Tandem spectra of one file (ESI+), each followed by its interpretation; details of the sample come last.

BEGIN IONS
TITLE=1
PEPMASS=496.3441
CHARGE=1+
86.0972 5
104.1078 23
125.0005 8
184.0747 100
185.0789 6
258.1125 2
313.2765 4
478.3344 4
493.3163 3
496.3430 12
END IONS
Lipid: LPC 16:0 (C24H50NO7P, [M+H]+). The spectrum gives chain length, not branching or attachment site. Elutes at 7.0 min.
Annotated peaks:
  86.0972: C5H12N+
  104.1078: C5H14NO+
  125.0005: C2H6O4P+
  313.2765: C19H37O3+
  478.3344: C24H49NO6P+ loss of H2O
  496.3430: C24H51NO7P+ precursor

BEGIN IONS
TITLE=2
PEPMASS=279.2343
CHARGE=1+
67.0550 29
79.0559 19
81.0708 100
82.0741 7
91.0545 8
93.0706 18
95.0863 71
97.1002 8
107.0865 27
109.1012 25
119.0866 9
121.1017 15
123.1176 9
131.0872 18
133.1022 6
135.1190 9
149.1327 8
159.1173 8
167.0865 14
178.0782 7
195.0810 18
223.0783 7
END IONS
Ion formula C18H31O2+; adduct and structure open. Likely class: Fatty Acyls. Estimated probability 1.00. Elutes at 7.1 min.
Annotated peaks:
  67.0550: C5H7+
  79.0559: C6H7+
  81.0708: C6H9+
  91.0545: C7H7+
  93.0706: C7H9+
  95.0863: C7H11+
  97.1002: C7H13+
  107.0865: C8H11+
  109.1012: C8H13+
  119.0866: C9H11+
  121.1017: C9H13+
  123.1176: C9H15+
  131.0872: C10H11+
  133.1022: C10H13+
  135.1190: C10H15+
  149.1327: C11H17+

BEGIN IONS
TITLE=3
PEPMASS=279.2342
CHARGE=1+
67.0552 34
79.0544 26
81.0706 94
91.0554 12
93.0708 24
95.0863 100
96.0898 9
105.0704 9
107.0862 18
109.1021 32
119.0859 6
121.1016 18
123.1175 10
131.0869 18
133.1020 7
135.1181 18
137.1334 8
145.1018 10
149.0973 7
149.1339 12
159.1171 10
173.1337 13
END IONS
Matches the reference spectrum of FA 18:3: C18H30O2, ion [M+H]+. Double-bond position and branching are not determined. Elutes at 7.1 min.
Annotated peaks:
  67.0552: C5H7+
  79.0544: C6H7+
  81.0706: C6H9+
  91.0554: C7H7+
  93.0708: C7H9+
  95.0863: C7H11+
  105.0704: C8H9+
  107.0862: C8H11+
  109.1021: C8H13+
  119.0859: C9H11+
  121.1016: C9H13+
  123.1175: C9H15+
  131.0869: C10H11+
  133.1020: C10H13+
  135.1181: C10H15+
  137.1334: C10H17+
  145.1018: C11H13+
  149.0973: C10H13O+
  149.1339: C11H17+

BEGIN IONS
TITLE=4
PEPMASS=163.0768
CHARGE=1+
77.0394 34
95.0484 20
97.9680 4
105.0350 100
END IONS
Ion formula C10H11O2+; adduct and structure open. Estimated probability 1.00. Elutes at 7.2 min.
Annotated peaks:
  77.0394: C6H5+ loss of C4H6O2
  95.0484: C6H7O+ loss of C4H4O
  105.0350: C7H5O+ loss of C3H6O
Structure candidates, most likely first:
  Allyl benzoate, C=CCOC(=O)c1ccccc1 as [M+H]+, p=0.38
  Benzoylacetone, CC(=O)CC(=O)c1ccccc1 as [M+H]+, p=0.11
  3-hydroxypropyl benzoate, O=C(OCCCO)c1ccccc1 as [M+H-H2O]+, p=0.06
  something else, p=0.45

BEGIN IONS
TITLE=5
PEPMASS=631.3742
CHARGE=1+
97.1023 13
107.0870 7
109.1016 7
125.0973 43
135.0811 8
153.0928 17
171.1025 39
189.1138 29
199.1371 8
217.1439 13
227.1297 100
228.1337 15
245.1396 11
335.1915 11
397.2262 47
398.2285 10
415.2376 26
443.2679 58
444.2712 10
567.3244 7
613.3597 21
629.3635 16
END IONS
Likely formula C32H54O12 ([M+H]+, ion C32H55O12+). Estimated probability 0.95. Elutes at 7.2 min.
Annotated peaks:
  97.1023: C7H13+
  107.0870: C8H11+
  109.1016: C8H13+
  125.0973: C8H13O+
  135.0811: C9H11O+
  153.0928: C9H13O2+
  171.1025: C9H15O3+
  189.1138: C9H17O4+
  217.1439: C11H21O4+
  227.1297: C12H19O4+
  245.1396: C12H21O5+
  397.2262: C21H33O7+
  415.2376: C21H35O8+
  443.2679: C23H39O8+
  567.3244: C30H47O10+ loss of C2H8O2
  613.3597: C32H53O11+ loss of H2O
Structure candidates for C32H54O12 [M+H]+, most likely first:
  CCOC(=O)CCCCCCCC(=O)OCC(COC(=O)CCCCCCCC(=O)O)OC(=O)CCCCCCCC(=O)O (in silico), p=0.07
  CCOC(=O)CCCCCCCC(=O)OC(COC(=O)CCCCCCCC(=O)O)COC(=O)CCCCCCCC(=O)O (in silico), p=0.03
  something else, p=0.90

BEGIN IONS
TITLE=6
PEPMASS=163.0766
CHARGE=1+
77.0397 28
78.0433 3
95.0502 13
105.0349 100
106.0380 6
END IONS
Ion formula C10H11O2+; adduct and structure open. Estimated probability 1.00. Elutes at 7.3 min.
Annotated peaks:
  77.0397: C6H5+ loss of C4H6O2
  95.0502: C6H7O+ loss of C4H4O
  105.0349: C7H5O+ loss of C3H6O
Structure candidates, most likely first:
  Allyl benzoate, C=CCOC(=O)c1ccccc1 as [M+H]+, p=0.38
  Benzoylacetone, CC(=O)CC(=O)c1ccccc1 as [M+H]+, p=0.11
  3-hydroxypropyl benzoate, O=C(OCCCO)c1ccccc1 as [M+H-H2O]+, p=0.06
  something else, p=0.45

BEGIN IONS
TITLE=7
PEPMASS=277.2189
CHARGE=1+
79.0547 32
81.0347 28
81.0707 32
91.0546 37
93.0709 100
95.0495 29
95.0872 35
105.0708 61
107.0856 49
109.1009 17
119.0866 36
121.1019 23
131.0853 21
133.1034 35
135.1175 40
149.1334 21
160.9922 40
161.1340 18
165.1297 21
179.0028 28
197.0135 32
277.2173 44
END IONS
Ion formula C18H29O2+; adduct and structure open. Estimated probability 0.99. Elutes at 7.3 min.
Annotated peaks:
  79.0547: C6H7+
  81.0347: C5H5O+
  81.0707: C6H9+
  91.0546: C7H7+
  93.0709: C7H9+
  95.0495: C6H7O+
  95.0872: C7H11+
  105.0708: C8H9+
  107.0856: C8H11+
  109.1009: C8H13+
  119.0866: C9H11+
  121.1019: C9H13+
  131.0853: C10H11+
  133.1034: C10H13+
  135.1175: C10H15+
  149.1334: C11H17+
  161.1340: C12H17+
  165.1297: C11H17O+
  277.2173: C18H29O2+ precursor

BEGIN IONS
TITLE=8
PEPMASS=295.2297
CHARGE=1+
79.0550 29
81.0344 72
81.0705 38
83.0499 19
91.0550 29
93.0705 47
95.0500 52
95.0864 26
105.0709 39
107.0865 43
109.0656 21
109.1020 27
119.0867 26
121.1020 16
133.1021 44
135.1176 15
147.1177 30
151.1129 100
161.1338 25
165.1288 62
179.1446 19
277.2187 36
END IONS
Likely formula C18H30O3 ([M+H]+, ion C18H31O3+). Estimated probability 0.98. Elutes at 7.3 min.
Annotated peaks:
  79.0550: C6H7+
  81.0344: C5H5O+
  81.0705: C6H9+
  83.0499: C5H7O+
  91.0550: C7H7+
  93.0705: C7H9+
  95.0500: C6H7O+
  95.0864: C7H11+
  105.0709: C8H9+
  107.0865: C8H11+
  109.0656: C7H9O+
  109.1020: C8H13+
  119.0867: C9H11+
  121.1020: C9H13+
  133.1021: C10H13+
  135.1176: C10H15+
  147.1177: C11H15+
  151.1129: C10H15O+
  161.1338: C12H17+
  165.1288: C11H17O+
  179.1446: C12H19O+
  277.2187: C18H29O2+ loss of H2O

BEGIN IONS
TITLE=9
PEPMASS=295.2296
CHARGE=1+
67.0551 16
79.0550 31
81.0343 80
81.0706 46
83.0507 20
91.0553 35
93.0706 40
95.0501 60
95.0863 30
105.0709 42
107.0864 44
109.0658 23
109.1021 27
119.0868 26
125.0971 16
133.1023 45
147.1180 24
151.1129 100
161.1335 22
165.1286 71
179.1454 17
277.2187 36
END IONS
Likely formula C18H30O3 ([M+H]+, ion C18H31O3+). Estimated probability 0.98. Elutes at 7.4 min.
Annotated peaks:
  67.0551: C5H7+
  79.0550: C6H7+
  81.0343: C5H5O+
  81.0706: C6H9+
  83.0507: C5H7O+
  91.0553: C7H7+
  93.0706: C7H9+
  95.0501: C6H7O+
  95.0863: C7H11+
  105.0709: C8H9+
  107.0864: C8H11+
  109.0658: C7H9O+
  109.1021: C8H13+
  119.0868: C9H11+
  125.0971: C8H13O+
  133.1023: C10H13+
  147.1180: C11H15+
  151.1129: C10H15O+
  161.1335: C12H17+
  165.1286: C11H17O+
  179.1454: C12H19O+
  277.2187: C18H29O2+ loss of H2O

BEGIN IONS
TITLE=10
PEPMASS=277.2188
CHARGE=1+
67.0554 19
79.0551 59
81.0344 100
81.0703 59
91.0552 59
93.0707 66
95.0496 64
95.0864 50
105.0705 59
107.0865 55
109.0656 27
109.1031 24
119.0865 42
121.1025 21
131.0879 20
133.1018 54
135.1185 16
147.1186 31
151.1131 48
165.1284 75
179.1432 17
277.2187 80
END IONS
Ion formula C18H29O2+; adduct and structure open. Estimated probability 1.00. Co-elutes with scan 8, which gives this ion as a fragment: possibly formed in the source. Elutes at 7.4 min.
Annotated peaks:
  67.0554: C5H7+
  79.0551: C6H7+
  81.0344: C5H5O+
  81.0703: C6H9+
  91.0552: C7H7+
  93.0707: C7H9+
  95.0496: C6H7O+
  95.0864: C7H11+
  105.0705: C8H9+
  107.0865: C8H11+
  109.0656: C7H9O+
  109.1031: C8H13+
  119.0865: C9H11+
  121.1025: C9H13+
  131.0879: C10H11+
  133.1018: C10H13+
  135.1185: C10H15+
  147.1186: C11H15+
  151.1131: C10H15O+
  165.1284: C11H17O+
  179.1432: C12H19O+ loss of C6H10O
  277.2187: C18H29O2+ precursor

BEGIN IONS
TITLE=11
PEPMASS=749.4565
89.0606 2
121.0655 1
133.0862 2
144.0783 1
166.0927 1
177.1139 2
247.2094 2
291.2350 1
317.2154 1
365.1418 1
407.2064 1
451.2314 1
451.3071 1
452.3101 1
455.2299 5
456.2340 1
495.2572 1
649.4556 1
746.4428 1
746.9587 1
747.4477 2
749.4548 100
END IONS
Unassigned. Elutes at 7.4 min.

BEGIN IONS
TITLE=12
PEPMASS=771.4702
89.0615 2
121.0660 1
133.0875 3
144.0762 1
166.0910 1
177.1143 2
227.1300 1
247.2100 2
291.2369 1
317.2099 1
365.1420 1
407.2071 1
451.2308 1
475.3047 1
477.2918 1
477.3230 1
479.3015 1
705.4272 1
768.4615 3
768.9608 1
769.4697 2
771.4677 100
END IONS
No annotation. Elutes at 7.4 min.

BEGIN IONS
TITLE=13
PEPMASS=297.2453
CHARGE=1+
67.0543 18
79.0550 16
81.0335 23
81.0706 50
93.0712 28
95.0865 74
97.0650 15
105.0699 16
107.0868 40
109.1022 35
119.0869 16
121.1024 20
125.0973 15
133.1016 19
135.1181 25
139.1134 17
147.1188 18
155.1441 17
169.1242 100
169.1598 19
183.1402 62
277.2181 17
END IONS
Ion formula C18H33O3+; adduct and structure open. Estimated probability 1.00. Elutes at 7.6 min.
Annotated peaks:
  67.0543: C5H7+
  79.0550: C6H7+
  81.0335: C5H5O+
  81.0706: C6H9+
  93.0712: C7H9+
  95.0865: C7H11+
  97.0650: C6H9O+
  105.0699: C8H9+
  107.0868: C8H11+
  109.1022: C8H13+
  119.0869: C9H11+
  121.1024: C9H13+
  125.0973: C8H13O+
  133.1016: C10H13+
  135.1181: C10H15+
  139.1134: C9H15O+
  147.1188: C11H15+
  155.1441: C10H19O+
  169.1242: C10H17O2+
  169.1598: C11H21O+
  183.1402: C11H19O2+

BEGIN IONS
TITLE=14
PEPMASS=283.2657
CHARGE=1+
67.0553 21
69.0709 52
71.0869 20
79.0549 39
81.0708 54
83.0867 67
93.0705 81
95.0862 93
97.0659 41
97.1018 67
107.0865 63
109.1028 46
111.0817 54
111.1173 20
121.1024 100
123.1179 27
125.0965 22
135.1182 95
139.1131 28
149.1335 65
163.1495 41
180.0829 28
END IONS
Likely formula C18H34O2 ([M+H]+, ion C18H35O2+). Estimated probability 0.85. Elutes at 7.6 min.
Annotated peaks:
  67.0553: C5H7+
  69.0709: C5H9+
  71.0869: C5H11+
  79.0549: C6H7+
  81.0708: C6H9+
  83.0867: C6H11+
  93.0705: C7H9+
  95.0862: C7H11+
  97.0659: C6H9O+
  97.1018: C7H13+
  107.0865: C8H11+
  109.1028: C8H13+
  111.0817: C7H11O+
  111.1173: C8H15+
  121.1024: C9H13+
  123.1179: C9H15+
  125.0965: C8H13O+
  135.1182: C10H15+
  139.1131: C9H15O+
  149.1335: C11H17+

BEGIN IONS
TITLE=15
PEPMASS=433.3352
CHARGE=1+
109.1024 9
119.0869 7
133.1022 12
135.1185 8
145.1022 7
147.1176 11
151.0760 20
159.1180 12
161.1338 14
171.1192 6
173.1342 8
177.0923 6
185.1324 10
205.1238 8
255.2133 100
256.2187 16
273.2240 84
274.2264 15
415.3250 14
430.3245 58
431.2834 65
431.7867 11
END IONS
Likely formula C27H44O4 ([M+H]+, ion C27H45O4+). Estimated probability 0.93. Elutes at 7.7 min.
Annotated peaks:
  109.1024: C8H13+
  119.0869: C9H11+
  133.1022: C10H13+
  135.1185: C10H15+
  145.1022: C11H13+
  147.1176: C11H15+
  151.0760: C9H11O2+
  159.1180: C12H15+
  161.1338: C12H17+
  171.1192: C13H15+
  173.1342: C13H17+
  177.0923: C11H13O2+
  185.1324: C14H17+
  205.1238: C13H17O2+
  255.2133: C19H27+
  273.2240: C19H29O+
  415.3250: C27H43O3+ loss of H2O

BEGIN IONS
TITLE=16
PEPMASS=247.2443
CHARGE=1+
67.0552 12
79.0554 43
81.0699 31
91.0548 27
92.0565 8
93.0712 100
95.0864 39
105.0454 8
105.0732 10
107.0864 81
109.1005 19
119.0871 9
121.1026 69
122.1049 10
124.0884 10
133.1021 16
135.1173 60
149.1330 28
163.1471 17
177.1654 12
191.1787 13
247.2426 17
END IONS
Ion formula C18H31+; adduct and structure open. Estimated probability 0.99. Elutes at 7.8 min.
Annotated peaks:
  67.0552: C5H7+
  79.0554: C6H7+
  81.0699: C6H9+
  91.0548: C7H7+
  93.0712: C7H9+
  95.0864: C7H11+
  107.0864: C8H11+
  109.1005: C8H13+
  119.0871: C9H11+
  121.1026: C9H13+
  133.1021: C10H13+
  135.1173: C10H15+
  149.1330: C11H17+ loss of C7H14
  163.1471: C12H19+ loss of C6H12
  177.1654: C13H21+ loss of C5H10
  191.1787: C14H23+ loss of C4H8
  247.2426: C18H31+ precursor

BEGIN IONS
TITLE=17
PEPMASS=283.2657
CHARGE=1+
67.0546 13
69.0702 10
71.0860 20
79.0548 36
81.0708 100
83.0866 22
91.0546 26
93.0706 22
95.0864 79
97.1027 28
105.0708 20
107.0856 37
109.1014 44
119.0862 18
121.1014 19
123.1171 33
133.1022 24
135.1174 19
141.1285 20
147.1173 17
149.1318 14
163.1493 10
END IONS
Tentative composition C18H35O2+. May be an in-source fragment. Estimated probability 0.89. Elutes at 7.9 min.
Annotated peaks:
  67.0546: C5H7+
  69.0702: C5H9+
  71.0860: C5H11+
  79.0548: C6H7+
  81.0708: C6H9+
  83.0866: C6H11+
  91.0546: C7H7+
  93.0706: C7H9+
  95.0864: C7H11+
  97.1027: C7H13+
  105.0708: C8H9+
  107.0856: C8H11+
  109.1014: C8H13+
  119.0862: C9H11+
  121.1014: C9H13+
  123.1171: C9H15+
  133.1022: C10H13+
  135.1174: C10H15+
  141.1285: C9H17O+
  147.1173: C11H15+
  149.1318: C11H17+

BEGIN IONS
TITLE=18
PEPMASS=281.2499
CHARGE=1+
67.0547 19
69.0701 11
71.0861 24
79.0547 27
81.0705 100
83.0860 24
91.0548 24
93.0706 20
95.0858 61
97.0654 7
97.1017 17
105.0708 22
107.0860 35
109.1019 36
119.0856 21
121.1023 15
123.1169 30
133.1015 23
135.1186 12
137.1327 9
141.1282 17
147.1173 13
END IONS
Ion formula C18H33O2+; adduct and structure open. Likely class: Fatty Acyls. Estimated probability 1.00. Elutes at 7.9 min.
Annotated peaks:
  67.0547: C5H7+
  69.0701: C5H9+
  71.0861: C5H11+
  79.0547: C6H7+
  81.0705: C6H9+
  83.0860: C6H11+
  91.0548: C7H7+
  93.0706: C7H9+
  95.0858: C7H11+
  97.0654: C6H9O+
  97.1017: C7H13+
  105.0708: C8H9+
  107.0860: C8H11+
  109.1019: C8H13+
  119.0856: C9H11+
  121.1023: C9H13+
  123.1169: C9H15+
  133.1015: C10H13+
  135.1186: C10H15+
  137.1327: C10H17+
  141.1282: C9H17O+
  147.1173: C11H15+

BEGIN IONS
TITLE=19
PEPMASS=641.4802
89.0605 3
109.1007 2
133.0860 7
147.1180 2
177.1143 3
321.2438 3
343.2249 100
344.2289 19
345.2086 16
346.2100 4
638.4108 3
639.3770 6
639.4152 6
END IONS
Unknown. Elutes at 8.0 min.

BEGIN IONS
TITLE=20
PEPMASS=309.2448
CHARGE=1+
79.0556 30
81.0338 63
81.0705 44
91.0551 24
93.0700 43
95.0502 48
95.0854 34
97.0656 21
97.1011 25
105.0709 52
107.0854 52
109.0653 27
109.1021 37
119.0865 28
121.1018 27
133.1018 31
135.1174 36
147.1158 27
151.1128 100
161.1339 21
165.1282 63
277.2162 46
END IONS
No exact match. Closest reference: FA 18:3;O ([M+H]+ 295.2268), shifted by +14.0157 (+CH2). Formula C19H32O3, [M+H]+. Most simply one more CH2 (methylated form or homolog), position undetermined. The scaffold is a hypothesis. Elutes at 8.3 min.
Annotated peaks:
  79.0556: C6H7+
  81.0338: C5H5O+
  81.0705: C6H9+
  91.0551: C7H7+
  93.0700: C7H9+
  95.0502: C6H7O+
  95.0854: C7H11+
  97.0656: C6H9O+
  97.1011: C7H13+
  105.0709: C8H9+
  107.0854: C8H11+
  109.0653: C7H9O+
  109.1021: C8H13+
  119.0865: C9H11+
  121.1018: C9H13+
  133.1018: C10H13+
  135.1174: C10H15+
  147.1158: C11H15+
  151.1128: C10H15O+
  161.1339: C12H17+
  165.1282: C11H17O+
  277.2162: C18H29O2+ loss of CH4O

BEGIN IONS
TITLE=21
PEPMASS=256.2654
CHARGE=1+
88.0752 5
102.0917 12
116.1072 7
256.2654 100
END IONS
Likely formula C16H33NO ([M+H]+, ion C16H34NO+). Estimated probability 0.99. Elutes at 8.4 min.
Annotated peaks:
  88.0752: C4H10NO+
  102.0917: C5H12NO+
  116.1072: C6H14NO+
  256.2654: C16H34NO+ precursor

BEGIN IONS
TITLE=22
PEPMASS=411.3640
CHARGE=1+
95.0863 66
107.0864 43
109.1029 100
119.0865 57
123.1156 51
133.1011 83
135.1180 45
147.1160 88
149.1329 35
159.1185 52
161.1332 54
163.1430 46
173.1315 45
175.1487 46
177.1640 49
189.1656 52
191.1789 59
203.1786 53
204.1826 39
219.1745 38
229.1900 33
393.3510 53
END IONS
Ion formula C29H47O+; adduct and structure open. Estimated probability 1.00. Elutes at 8.7 min.
Annotated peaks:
  95.0863: C7H11+
  107.0864: C8H11+
  109.1029: C8H13+
  119.0865: C9H11+
  123.1156: C9H15+
  133.1011: C10H13+
  135.1180: C10H15+
  147.1160: C11H15+
  149.1329: C11H17+
  159.1185: C12H15+
  161.1332: C12H17+
  173.1315: C13H17+
  175.1487: C13H19+
  177.1640: C13H21+
  189.1656: C14H21+
  191.1789: C14H23+
  203.1786: C15H23+
  219.1745: C15H23O+
  393.3510: C29H45+ loss of H2O

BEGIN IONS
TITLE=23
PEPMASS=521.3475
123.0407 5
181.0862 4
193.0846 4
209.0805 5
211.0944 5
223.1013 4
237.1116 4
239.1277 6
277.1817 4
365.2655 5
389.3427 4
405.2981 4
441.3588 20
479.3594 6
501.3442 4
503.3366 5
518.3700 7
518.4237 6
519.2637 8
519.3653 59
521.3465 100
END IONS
Not annotated. Elutes at 9.3 min.

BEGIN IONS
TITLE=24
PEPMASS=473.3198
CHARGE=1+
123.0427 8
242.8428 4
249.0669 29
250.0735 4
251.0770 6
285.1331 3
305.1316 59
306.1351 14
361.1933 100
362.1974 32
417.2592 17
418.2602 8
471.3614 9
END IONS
Likely formula C29H45O3P ([M+H]+, ion C29H46O3P+). Estimated probability 0.94. Elutes at 9.9 min.
Annotated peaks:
  249.0669: C13H14O3P+
  305.1316: C17H22O3P+
  361.1933: C21H30O3P+
  417.2592: C25H38O3P+ loss of C4H8
Structure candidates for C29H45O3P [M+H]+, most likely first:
  CC(C)(C)c1ccc(OP(C)(=O)Oc2ccc(C(C)(C)C)cc2C(C)(C)C)c(C(C)(C)C)c1, p=0.25
  bis(2,4-ditert-butylphenyl) methyl phosphite, COP(Oc1ccc(C(C)(C)C)cc1C(C)(C)C)Oc1ccc(C(C)(C)C)cc1C(C)(C)C, p=0.14
  Cc1cc(C(C)(C)C)c(OP(O)Oc2ccc(C(C)(C)C)cc2C(C)(C)C)c(C(C)(C)C)c1, p=0.11
  something else, p=0.50

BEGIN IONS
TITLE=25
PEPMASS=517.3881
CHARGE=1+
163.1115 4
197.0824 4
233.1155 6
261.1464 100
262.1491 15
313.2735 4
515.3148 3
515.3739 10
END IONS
Likely formula C30H54O5 ([M+Na]+, ion C30H54NaO5+). Estimated probability 0.97. Elutes at 9.9 min.
Annotated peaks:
  261.1464: C14H22NaO3+

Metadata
Source: Homo sapiens
Acquired on: maXis
Preparation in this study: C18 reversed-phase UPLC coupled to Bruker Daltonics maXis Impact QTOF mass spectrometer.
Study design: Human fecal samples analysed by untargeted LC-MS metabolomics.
Material: feces
Method: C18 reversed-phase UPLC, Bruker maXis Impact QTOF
Dataset: ONR - Human- QTOF
Tags: human, fecal
